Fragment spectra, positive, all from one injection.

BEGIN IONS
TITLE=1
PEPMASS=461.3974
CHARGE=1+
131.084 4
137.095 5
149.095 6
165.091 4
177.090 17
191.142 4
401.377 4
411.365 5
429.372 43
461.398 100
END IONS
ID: Likely formula C30H52O3 ([M+H]+, ion C30H53O3+). Class: Prenol lipids. Retention 330 s.
Ranked candidates for C30H52O3 [M+H]+: 0.23 COC12OC(C)(CCCC(C)CCCC(C)CCCC(C)C)CCC1=C(C)C(=O)C(C)=C2C; 0.11 COCc1c(C)c(C)c(O)c2c1OC(C)(CCCC(C)CCCC(C)CCCC(C)C)CC2; 0.06 COCc1c(C)c2c(c(C)c1O)CCC(C)(CCCC(C)CCCC(C)CCCC(C)C)O2; 0.06 COC1Cc2c(C)c(O)c(C)c(C)c2OC1(C)CCCC(C)CCCC(C)CCCC(C)C; 0.06 COC(C)(CCCC(C)CCCC(C)CCCC(C)C)CCC1=C(C)C(=O)C(C)=C(C)C1=O; 0.48 not listed
Assigned peaks: m/z 461.398 C30H53O3+ precursor; m/z 429.372 C29H49O2+ (loss of CH4O); m/z 401.377 C28H49O+ (loss of C2H4O2); m/z 191.142 C13H19O+; m/z 177.090 C11H13O2+; m/z 165.091 C10H13O2+; m/z 149.095 C10H13O+; m/z 137.095 C9H13O+; m/z 131.084 C10H11+

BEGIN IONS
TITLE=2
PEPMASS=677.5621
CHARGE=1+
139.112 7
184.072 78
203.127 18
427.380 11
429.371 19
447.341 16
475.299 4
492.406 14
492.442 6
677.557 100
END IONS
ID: [M+H]+ of SM 32:0;O2, C37H77N2O6P. Retention 334 s.
Assigned peaks: m/z 677.557 C37H78N2O6P+ precursor; m/z 184.072 C5H15NO4P+; m/z 139.112 C9H15O+

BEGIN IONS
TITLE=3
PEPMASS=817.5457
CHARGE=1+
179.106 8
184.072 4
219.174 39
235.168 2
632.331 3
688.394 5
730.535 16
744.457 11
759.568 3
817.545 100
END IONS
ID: Ion formula C48H73N4O7+; adduct and structure open. Class: Benzene and substituted derivatives. Retention 352 s.
Ranked candidates for C48H69N3O7 [M+NH4]+: 0.08 CC(C)(C)c1cc(Cn2c(=O)n(Cc3cc(C(C)(C)C)c(O)c(C(C)(C)C)c3)c(=O)n(Cc3cc(C(C)(C)C)c(O)c(C(C)(C)CO)c3)c2=O)cc(C(C)(C)C)c1O (in silico); 0.06 CC(C)(C)c1cc(Cn2c(=O)n(Cc3cc(C(C)(C)C)c(O)c(C(C)(C)C)c3)c(=O)n(Cc3cc(C(C)(C)C)c(O)c(C(C)(C)C)c3O)c2=O)cc(C(C)(C)C)c1O (in silico); 0.86 not listed
Assigned peaks: m/z 817.545 C48H73N4O7+ precursor; m/z 744.457 C44H62N3O7+ (loss of C4H11N); m/z 688.394 C40H54N3O7+; m/z 632.331 C36H46N3O7+; m/z 235.168 C15H23O2+; m/z 219.174 C15H23O+; m/z 184.072 C9H12O4+•; m/z 179.106 C11H15O2+

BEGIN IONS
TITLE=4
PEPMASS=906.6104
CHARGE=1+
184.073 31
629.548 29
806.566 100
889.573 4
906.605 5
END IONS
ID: Ion formula C47H89NO13P+; adduct and structure open. Retention 364 s.
Assigned peaks: m/z 906.605 C47H89NO13P+ precursor; m/z 806.566 C46H81NO8P+; m/z 629.548 C41H73O4+; m/z 184.073 C5H15NO4P+

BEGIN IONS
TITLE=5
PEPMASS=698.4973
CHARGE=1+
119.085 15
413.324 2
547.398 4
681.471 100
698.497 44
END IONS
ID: Tentative composition C42H68NO7+. Retention 372 s.
Assigned peaks: m/z 698.497 C42H68NO7+ precursor; m/z 681.471 C42H65O7+ (loss of NH3); m/z 119.085 C9H11+

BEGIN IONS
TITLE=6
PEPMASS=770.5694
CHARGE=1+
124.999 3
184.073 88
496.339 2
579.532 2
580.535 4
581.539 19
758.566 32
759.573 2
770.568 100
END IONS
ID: Ion formula C43H81NO8P+; adduct and structure open. Class: Glycerophospholipids. Retention 381 s.
Assigned peaks: m/z 770.568 C43H81NO8P+ precursor; m/z 184.073 C5H15NO4P+

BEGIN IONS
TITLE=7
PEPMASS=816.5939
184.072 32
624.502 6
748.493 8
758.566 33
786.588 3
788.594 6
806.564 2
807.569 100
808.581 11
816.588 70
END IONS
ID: Not annotated. Retention 403 s.

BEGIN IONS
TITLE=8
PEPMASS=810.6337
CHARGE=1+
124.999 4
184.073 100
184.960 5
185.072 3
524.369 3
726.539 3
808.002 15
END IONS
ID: Ion formula C47H89NO7P+; adduct and structure open. Class: Glycerophospholipids. Retention 417 s.
Assigned peaks: m/z 184.073 C5H15NO4P+; m/z 124.999 C2H6O4P+

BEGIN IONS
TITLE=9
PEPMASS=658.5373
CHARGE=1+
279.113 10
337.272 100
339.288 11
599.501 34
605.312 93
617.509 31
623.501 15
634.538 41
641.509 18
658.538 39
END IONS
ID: Ion formula C41H72NO5+; adduct and structure open. Class: Glycerolipids. Retention 437 s.
Assigned peaks: m/z 658.538 C41H72NO5+ precursor; m/z 641.509 C41H69O5+ (loss of NH3); m/z 623.501 C41H67O4+ (loss of H2O + NH3); m/z 599.501 C39H67O4+ (loss of C2H5NO); m/z 339.288 C21H39O3+; m/z 337.272 C21H37O3+

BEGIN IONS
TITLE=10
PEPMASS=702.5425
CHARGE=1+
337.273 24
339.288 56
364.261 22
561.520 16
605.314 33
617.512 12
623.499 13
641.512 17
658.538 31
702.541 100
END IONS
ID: [M+H]+ of PE O-34:2, C39H76NO7P. Retention 437 s.
Assigned peaks: m/z 702.541 C39H77NO7P+ precursor; m/z 623.499 C34H72O7P+ (loss of C5H5N); m/z 561.520 C37H69O3+; m/z 364.261 C18H39NO4P+; m/z 339.288 C21H39O3+; m/z 337.273 C21H37O3+

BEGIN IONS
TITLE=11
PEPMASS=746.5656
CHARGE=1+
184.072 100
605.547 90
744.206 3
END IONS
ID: Ion formula C41H81NO8P+; adduct and structure open. Class: Glycerophospholipids. Retention 452 s.
Assigned peaks: m/z 605.547 C39H73O4+; m/z 184.072 C5H15NO4P+

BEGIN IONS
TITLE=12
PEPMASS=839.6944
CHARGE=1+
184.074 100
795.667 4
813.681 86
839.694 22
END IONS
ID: sphingomyelin; SM 44:3;O2; C49H95N2O6P; [M+H]+. Only the total of carbons and double bonds is known. Retention 484 s.
Assigned peaks: m/z 839.694 C49H96N2O6P+ precursor; m/z 813.681 C47H94N2O6P+ (loss of C2H2); m/z 184.074 C5H15NO4P+

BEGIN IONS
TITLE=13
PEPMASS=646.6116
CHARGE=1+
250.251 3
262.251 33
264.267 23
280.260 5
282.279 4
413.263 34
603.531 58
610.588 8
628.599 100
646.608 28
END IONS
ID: Likely formula C42H79NO3 ([M+H]+, ion C42H80NO3+). Class: Sphingolipids. Retention 492 s.
Assigned peaks: m/z 646.608 C42H80NO3+ precursor; m/z 628.599 C42H78NO2+ (loss of H2O); m/z 610.588 C42H76NO+ (loss of 2 H2O); m/z 264.267 C18H34N+; m/z 262.251 C18H32N+

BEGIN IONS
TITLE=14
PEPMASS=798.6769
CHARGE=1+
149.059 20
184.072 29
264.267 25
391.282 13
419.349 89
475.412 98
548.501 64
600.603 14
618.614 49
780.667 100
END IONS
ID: Likely formula C47H91NO8 ([M+H]+, ion C47H92NO8+). Class: Sphingolipids. Retention 494 s.
Assigned peaks: m/z 780.667 C47H90NO7+ (loss of H2O); m/z 618.614 C41H80NO2+; m/z 600.603 C41H78NO+; m/z 548.501 C35H66NO3+; m/z 419.349 C27H47O3+; m/z 391.282 C24H39O4+; m/z 264.267 C18H34N+; m/z 184.072 C9H12O4+•; m/z 149.059 C9H9O2+

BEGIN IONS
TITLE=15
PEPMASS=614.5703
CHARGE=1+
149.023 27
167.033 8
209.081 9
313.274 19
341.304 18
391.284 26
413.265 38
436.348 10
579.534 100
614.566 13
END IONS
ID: Tentative composition C37H76NO5+. Retention 509 s.
Assigned peaks: m/z 614.566 C37H76NO5+ precursor; m/z 579.534 C37H71O4+ (loss of H2O + NH3); m/z 341.304 C21H41O3+; m/z 313.274 C19H37O3+

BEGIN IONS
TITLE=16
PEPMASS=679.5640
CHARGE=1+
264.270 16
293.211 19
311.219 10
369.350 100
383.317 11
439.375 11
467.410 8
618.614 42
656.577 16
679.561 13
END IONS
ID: Ion formula C45H75O4+; adduct and structure open. Class: Steroids and steroid derivatives. Retention 526 s.
Assigned peaks: m/z 679.561 C45H75O4+ precursor; m/z 467.410 C29H55O4+; m/z 439.375 C27H51O4+; m/z 369.350 C27H45+; m/z 293.211 C18H29O3+

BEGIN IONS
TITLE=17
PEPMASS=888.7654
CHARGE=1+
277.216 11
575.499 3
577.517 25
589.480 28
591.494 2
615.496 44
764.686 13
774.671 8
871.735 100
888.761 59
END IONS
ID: Likely formula C55H98O7 ([M+NH4]+, ion C55H102NO7+). Retention 571 s.
Assigned peaks: m/z 888.761 C55H102NO7+ precursor; m/z 871.735 C55H99O7+ (loss of NH3); m/z 615.496 C39H67O5+; m/z 589.480 C37H65O5+; m/z 577.517 C37H69O4+; m/z 277.216 C18H29O2+

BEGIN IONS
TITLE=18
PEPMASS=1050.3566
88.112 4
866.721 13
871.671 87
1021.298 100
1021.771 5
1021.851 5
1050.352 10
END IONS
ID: Not annotated. Retention 584 s.

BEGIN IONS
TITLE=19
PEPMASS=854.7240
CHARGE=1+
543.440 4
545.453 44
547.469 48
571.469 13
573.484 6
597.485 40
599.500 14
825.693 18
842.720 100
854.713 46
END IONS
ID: Ion formula C54H96NO6+; adduct and structure open. Class: Glycerolipids. Retention 589 s.
Assigned peaks: m/z 854.713 C54H96NO6+ precursor; m/z 825.693 C53H93O6+ (loss of CH3N); m/z 599.500 C39H67O4+; m/z 597.485 C39H65O4+; m/z 573.484 C37H65O4+; m/z 571.469 C37H63O4+; m/z 547.469 C35H63O4+; m/z 545.453 C35H61O4+

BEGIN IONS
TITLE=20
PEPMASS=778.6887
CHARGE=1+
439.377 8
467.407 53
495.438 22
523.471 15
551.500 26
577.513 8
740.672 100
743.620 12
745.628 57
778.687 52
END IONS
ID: Ion formula C48H92NO6+; adduct and structure open. Class: Glycerolipids. Retention 591 s.
Assigned peaks: m/z 778.687 C48H92NO6+ precursor; m/z 740.672 C45H90NO6+ (loss of C3H2); m/z 551.500 C35H67O4+; m/z 523.471 C33H63O4+; m/z 495.438 C31H59O4+; m/z 467.407 C29H55O4+; m/z 439.377 C27H51O4+

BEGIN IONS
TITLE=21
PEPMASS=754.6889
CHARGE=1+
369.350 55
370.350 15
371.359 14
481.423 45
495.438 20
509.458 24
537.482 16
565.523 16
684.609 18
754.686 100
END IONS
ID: Ion formula C46H92NO6+; adduct and structure open. Class: Glycerolipids. Retention 597 s.
Assigned peaks: m/z 754.686 C46H92NO6+ precursor; m/z 684.609 C41H82NO6+ (loss of C5H10); m/z 495.438 C31H59O4+; m/z 481.423 C30H57O4+; m/z 369.350 C27H45+

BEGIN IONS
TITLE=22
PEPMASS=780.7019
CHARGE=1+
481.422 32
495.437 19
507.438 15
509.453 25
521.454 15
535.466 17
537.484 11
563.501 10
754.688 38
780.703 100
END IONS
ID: Ion formula C48H94NO6+; adduct and structure open. Class: Glycerolipids. Retention 598 s.
Assigned peaks: m/z 780.703 C48H94NO6+ precursor; m/z 754.688 C46H92NO6+ (loss of C2H2); m/z 563.501 C36H67O4+; m/z 537.484 C34H65O4+; m/z 521.454 C33H61O4+; m/z 509.453 C32H61O4+; m/z 507.438 C32H59O4+; m/z 481.422 C30H57O4+

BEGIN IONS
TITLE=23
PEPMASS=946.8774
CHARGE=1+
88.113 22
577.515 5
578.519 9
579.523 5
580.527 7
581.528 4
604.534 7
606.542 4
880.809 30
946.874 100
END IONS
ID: Ion formula C60H116NO6+; adduct and structure open. Class: Glycerolipids. Retention 642 s.
Assigned peaks: m/z 946.874 C60H116NO6+ precursor; m/z 880.809 C58H106NO4+ (loss of C2H10O2); m/z 606.542 C38H72NO4+; m/z 580.527 C36H70NO4+; m/z 577.515 C37H69O4+

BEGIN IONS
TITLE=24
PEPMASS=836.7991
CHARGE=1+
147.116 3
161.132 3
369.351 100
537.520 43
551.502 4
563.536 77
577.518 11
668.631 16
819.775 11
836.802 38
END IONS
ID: Tentative composition C53H106NO5+. Retention 663 s.
Assigned peaks: m/z 836.802 C53H106NO5+ precursor; m/z 819.775 C53H103O5+ (loss of NH3); m/z 563.536 C37H71O3+; m/z 537.520 C35H69O3+; m/z 369.351 C27H45+

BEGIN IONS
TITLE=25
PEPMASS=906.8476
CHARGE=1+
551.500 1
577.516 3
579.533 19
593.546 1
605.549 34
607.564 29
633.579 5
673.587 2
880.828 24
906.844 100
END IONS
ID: Ion formula C57H112NO6+; adduct and structure open. Class: Glycerolipids. Retention 668 s.
Assigned peaks: m/z 906.844 C57H112NO6+ precursor; m/z 880.828 C55H110NO6+ (loss of C2H2); m/z 633.579 C41H77O4+; m/z 607.564 C39H75O4+; m/z 605.549 C39H73O4+; m/z 579.533 C37H71O4+; m/z 577.516 C37H69O4+

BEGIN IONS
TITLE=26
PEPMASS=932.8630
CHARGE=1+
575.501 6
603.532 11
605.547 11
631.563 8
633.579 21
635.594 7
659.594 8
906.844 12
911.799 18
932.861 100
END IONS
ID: Ion formula C59H114NO6+; adduct and structure open. Class: Glycerolipids. Retention 668 s.
Assigned peaks: m/z 932.861 C59H114NO6+ precursor; m/z 906.844 C57H112NO6+ (loss of C2H2); m/z 659.594 C43H79O4+; m/z 635.594 C41H79O4+; m/z 633.579 C41H77O4+; m/z 631.563 C41H75O4+; m/z 605.547 C39H73O4+; m/z 603.532 C39H71O4+; m/z 575.501 C37H67O4+

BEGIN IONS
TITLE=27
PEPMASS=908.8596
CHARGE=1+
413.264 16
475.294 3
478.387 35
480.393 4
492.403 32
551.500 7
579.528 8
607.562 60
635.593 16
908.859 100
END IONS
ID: Ion formula C57H114NO6+; adduct and structure open. Class: Glycerolipids. Retention 683 s.
Assigned peaks: m/z 908.859 C57H114NO6+ precursor; m/z 635.593 C41H79O4+; m/z 607.562 C39H75O4+; m/z 551.500 C35H67O4+; m/z 492.403 C30H54NO4+; m/z 478.387 C29H52NO4+

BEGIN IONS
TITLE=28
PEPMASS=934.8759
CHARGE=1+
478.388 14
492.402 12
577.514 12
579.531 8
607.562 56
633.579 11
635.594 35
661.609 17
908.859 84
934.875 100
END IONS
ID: Ion formula C59H116NO6+; adduct and structure open. Retention 683 s.
Assigned peaks: m/z 934.875 C59H116NO6+ precursor; m/z 908.859 C57H114NO6+ (loss of C2H2); m/z 661.609 C43H81O4+; m/z 635.594 C41H79O4+; m/z 633.579 C41H77O4+; m/z 607.562 C39H75O4+; m/z 579.531 C37H71O4+; m/z 492.402 C30H54NO4+; m/z 478.388 C29H52NO4+

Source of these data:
Run type: pooled QC
Title: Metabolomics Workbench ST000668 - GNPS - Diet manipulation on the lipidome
